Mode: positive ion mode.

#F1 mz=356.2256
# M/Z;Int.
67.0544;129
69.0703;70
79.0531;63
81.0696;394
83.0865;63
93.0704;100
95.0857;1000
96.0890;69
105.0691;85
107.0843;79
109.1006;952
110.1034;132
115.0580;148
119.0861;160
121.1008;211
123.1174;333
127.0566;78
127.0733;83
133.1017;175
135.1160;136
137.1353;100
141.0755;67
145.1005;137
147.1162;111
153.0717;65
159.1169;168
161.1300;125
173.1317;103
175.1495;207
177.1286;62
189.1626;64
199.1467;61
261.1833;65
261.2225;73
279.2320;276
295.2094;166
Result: Composition C19H34NO3S+; not identified further. RT 305 s.
Fragment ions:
m/z 295.2094 C18H31OS+ (loss of CH3NO2)
m/z 279.2320 C18H31O2+ (loss of CH3NOS)
m/z 261.1833 C17H25O2+ (loss of C2H9NOS)
m/z 189.1626 C14H21+
m/z 173.1317 C13H17+
m/z 159.1169 C12H15+
m/z 147.1162 C11H15+
m/z 145.1005 C11H13+
m/z 135.1160 C10H15+
m/z 133.1017 C10H13+
m/z 127.0566 C7H11S+
m/z 123.1174 C9H15+
m/z 121.1008 C9H13+
m/z 119.0861 C9H11+
m/z 115.0580 C6H11S+
m/z 109.1006 C8H13+
m/z 105.0691 C8H9+
m/z 95.0857 C7H11+
m/z 93.0704 C7H9+
m/z 81.0696 C6H9+
m/z 69.0703 C5H9+
m/z 67.0544 C5H7+

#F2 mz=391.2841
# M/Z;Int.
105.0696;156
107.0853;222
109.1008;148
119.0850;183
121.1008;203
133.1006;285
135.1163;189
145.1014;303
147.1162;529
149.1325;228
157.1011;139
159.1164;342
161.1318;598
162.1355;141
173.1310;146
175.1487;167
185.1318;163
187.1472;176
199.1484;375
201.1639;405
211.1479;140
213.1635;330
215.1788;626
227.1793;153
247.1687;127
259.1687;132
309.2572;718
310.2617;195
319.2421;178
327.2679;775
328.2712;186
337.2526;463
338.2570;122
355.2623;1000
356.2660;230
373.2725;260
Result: Level 2: 12-Ketolithocholic acid | C24H38O4 | [M+H]+ | O=C1CC2C(CCC3CC(O)CCC32C)C2CCC(C(C)CCC(=O)O)C12C. RT 326 s.
Fragment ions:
m/z 373.2725 C24H37O3+ (loss of H2O)
m/z 355.2623 C24H35O2+ (loss of 2 H2O)
m/z 337.2526 C24H33O+ (loss of 3 H2O)
m/z 327.2679 C23H35O+ (loss of CH2O2 + H2O)
m/z 319.2421 C24H31+ (loss of H8O4)
m/z 309.2572 C23H33+ (loss of CH6O4)
m/z 259.1687 C17H23O2+
m/z 247.1687 C16H23O2+
m/z 227.1793 C17H23+
m/z 215.1788 C16H23+
m/z 213.1635 C16H21+
m/z 211.1479 C16H19+
m/z 201.1639 C15H21+
m/z 199.1484 C15H19+
m/z 187.1472 C14H19+
m/z 185.1318 C14H17+
m/z 175.1487 C13H19+
m/z 161.1318 C12H17+
m/z 159.1164 C12H15+
m/z 157.1011 C12H13+
m/z 149.1325 C11H17+
m/z 147.1162 C11H15+
m/z 145.1014 C11H13+
m/z 135.1163 C10H15+
m/z 133.1006 C10H13+
m/z 121.1008 C9H13+
m/z 119.0850 C9H11+
m/z 109.1008 C8H13+
m/z 107.0853 C8H11+
m/z 105.0696 C8H9+

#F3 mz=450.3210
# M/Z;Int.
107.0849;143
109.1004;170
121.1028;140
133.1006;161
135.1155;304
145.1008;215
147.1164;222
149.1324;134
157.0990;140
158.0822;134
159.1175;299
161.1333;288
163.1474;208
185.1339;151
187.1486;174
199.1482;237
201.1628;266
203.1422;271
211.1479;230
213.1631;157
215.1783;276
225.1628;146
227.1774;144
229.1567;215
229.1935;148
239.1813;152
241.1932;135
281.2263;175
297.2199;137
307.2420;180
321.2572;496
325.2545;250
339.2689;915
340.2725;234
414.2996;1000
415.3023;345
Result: glycodeoxycholic acid, C26H43NO5, [M+H]+, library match (level 2). SMILES CC(CCC(=O)NCC(=O)O)C1CCC2C3CCC4CC(O)CCC4(C)C3CC(O)C12C. (Lipids and lipid-like molecules > Steroids and steroid derivatives). RT 321 s.
Fragment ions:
m/z 414.2996 C26H40NO3+ (loss of 2 H2O)
m/z 339.2689 C24H35O+
m/z 321.2572 C24H33+
m/z 225.1628 C17H21+
m/z 215.1783 C16H23+
m/z 213.1631 C16H21+
m/z 211.1479 C16H19+
m/z 203.1422 C14H19O+
m/z 201.1628 C15H21+
m/z 199.1482 C15H19+
m/z 187.1486 C14H19+
m/z 159.1175 C12H15+
m/z 149.1324 C11H17+
m/z 147.1164 C11H15+
m/z 145.1008 C11H13+
m/z 133.1006 C10H13+
m/z 109.1004 C8H13+
m/z 107.0849 C8H11+

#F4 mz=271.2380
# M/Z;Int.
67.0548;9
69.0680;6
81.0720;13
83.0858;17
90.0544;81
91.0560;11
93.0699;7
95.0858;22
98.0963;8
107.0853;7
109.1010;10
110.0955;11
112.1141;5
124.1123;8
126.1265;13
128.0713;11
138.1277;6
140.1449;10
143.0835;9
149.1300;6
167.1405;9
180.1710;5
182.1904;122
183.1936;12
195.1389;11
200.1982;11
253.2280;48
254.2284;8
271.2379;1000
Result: Best ion formula, uncertain: C15H31N2O2+. RT 295 s.
Fragment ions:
m/z 271.2379 C15H31N2O2+ precursor
m/z 253.2280 C15H29N2O+ (loss of H2O)
m/z 182.1904 C12H24N+ (loss of C3H7NO2)
m/z 138.1277 C9H16N+
m/z 128.0713 C6H10NO2+
m/z 126.1265 C8H16N+
m/z 124.1123 C8H14N+
m/z 110.0955 C7H12N+
m/z 109.1010 C8H13+
m/z 107.0853 C8H11+
m/z 98.0963 C6H12N+
m/z 95.0858 C7H11+
m/z 93.0699 C7H9+
m/z 90.0544 C3H8NO2+
m/z 83.0858 C6H11+
m/z 67.0548 C5H7+

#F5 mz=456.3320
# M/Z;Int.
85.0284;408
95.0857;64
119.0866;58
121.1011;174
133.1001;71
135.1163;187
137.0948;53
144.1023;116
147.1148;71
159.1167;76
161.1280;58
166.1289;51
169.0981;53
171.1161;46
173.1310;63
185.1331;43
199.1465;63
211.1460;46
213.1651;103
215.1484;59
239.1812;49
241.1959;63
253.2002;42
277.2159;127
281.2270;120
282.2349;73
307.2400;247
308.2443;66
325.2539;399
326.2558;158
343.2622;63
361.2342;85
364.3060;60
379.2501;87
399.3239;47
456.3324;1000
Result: [M+H]+ of CAR 18:2;O2, C25H45NO6 (rule-based lipid annotation). RT 321 s.
Fragment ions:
m/z 456.3324 C25H46NO6+ precursor
m/z 364.3060 C19H42NO5+ (loss of C6H4O)
m/z 343.2622 C23H35O2+
m/z 277.2159 C18H29O2+
m/z 185.1331 C14H17+
m/z 171.1161 C13H15+
m/z 159.1167 C12H15+
m/z 144.1023 C7H14NO2+
m/z 135.1163 C10H15+
m/z 133.1001 C10H13+
m/z 121.1011 C9H13+
m/z 95.0857 C7H11+
m/z 85.0284 C4H5O2+

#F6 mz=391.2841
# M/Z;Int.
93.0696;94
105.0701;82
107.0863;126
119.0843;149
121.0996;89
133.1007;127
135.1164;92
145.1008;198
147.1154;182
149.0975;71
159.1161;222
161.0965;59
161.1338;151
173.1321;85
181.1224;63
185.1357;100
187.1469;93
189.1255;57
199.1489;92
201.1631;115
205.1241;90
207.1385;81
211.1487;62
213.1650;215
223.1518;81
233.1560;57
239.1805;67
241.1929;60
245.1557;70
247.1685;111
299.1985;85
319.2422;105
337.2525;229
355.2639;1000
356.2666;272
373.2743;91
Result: Ion C24H39O4+, likely [M+H]+ of C24H38O4; structure open. Class: Steroids and steroid derivatives. RT 273 s.
Fragment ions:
m/z 373.2743 C24H37O3+ (loss of H2O)
m/z 355.2639 C24H35O2+ (loss of 2 H2O)
m/z 337.2525 C24H33O+ (loss of 3 H2O)
m/z 319.2422 C24H31+ (loss of H8O4)
m/z 247.1685 C16H23O2+
m/z 211.1487 C16H19+
m/z 207.1385 C13H19O2+
m/z 201.1631 C15H21+
m/z 187.1469 C14H19+
m/z 181.1224 C11H17O2+
m/z 173.1321 C13H17+
m/z 161.0965 C11H13O+
m/z 159.1161 C12H15+
m/z 145.1008 C11H13+
m/z 135.1164 C10H15+
m/z 133.1007 C10H13+
m/z 119.0843 C9H11+
m/z 107.0863 C8H11+
m/z 105.0701 C8H9+
m/z 93.0696 C7H9+
Possible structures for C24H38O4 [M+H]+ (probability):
3beta,6beta-Dihydroxychol-4-en-24-oic Acid, CC(CCC(=O)O)C1CCC2C3CC(O)C4=CC(O)CCC4(C)C3CCC12C, p=6%
3beta,7beta-Dihydroxychol-5-en-24-oic Acid, CC(CCC(=O)O)C1CCC2C3C(O)C=C4CC(O)CCC4(C)C3CCC12C, p=6%
none of these, p=88%

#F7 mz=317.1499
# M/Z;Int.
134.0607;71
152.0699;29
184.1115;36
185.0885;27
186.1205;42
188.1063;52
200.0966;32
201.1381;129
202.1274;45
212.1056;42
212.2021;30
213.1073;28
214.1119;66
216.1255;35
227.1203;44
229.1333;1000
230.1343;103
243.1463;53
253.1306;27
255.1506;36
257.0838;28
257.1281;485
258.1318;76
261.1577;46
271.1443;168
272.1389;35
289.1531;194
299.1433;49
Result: Ion C17H21N2O4+, likely [M+H]+ of C17H20N2O4; structure open. RT 270 s.
Fragment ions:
m/z 289.1531 C16H21N2O3+ (loss of CO)
m/z 271.1443 C16H19N2O2+ (loss of CH2O2)
m/z 257.1281 C15H17N2O2+ (loss of C2H4O2)
m/z 229.1333 C14H17N2O+ (loss of C3H4O3)
m/z 212.1056 C14H14NO+
m/z 201.1381 C13H17N2+
m/z 188.1063 C12H14NO+
m/z 134.0607 C8H8NO+

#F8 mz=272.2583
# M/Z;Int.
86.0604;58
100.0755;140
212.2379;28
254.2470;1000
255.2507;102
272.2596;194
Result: Ion C16H34NO2+, likely [M+H]+ of C16H33NO2; structure open. RT 316 s.
Fragment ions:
m/z 272.2596 C16H34NO2+ precursor
m/z 254.2470 C16H32NO+ (loss of H2O)
m/z 100.0755 C5H10NO+
m/z 86.0604 C4H8NO+
Possible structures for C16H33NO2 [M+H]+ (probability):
CCCCCCCCCCCCN1CCOC(O)C1 (in silico), p=11%
none of these, p=89%

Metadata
Sample origin: Homo sapiens
Instrument: maXis
Preparation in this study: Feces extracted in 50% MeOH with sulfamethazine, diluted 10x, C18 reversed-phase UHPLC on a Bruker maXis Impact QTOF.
This injection: treatment: with buffer; extract: 50% methanol; material: feces; clinical group: HIV infection with opioid and methamphetamine addiction; method: C18 RP-UHPLC, Bruker maXis Impact
Title: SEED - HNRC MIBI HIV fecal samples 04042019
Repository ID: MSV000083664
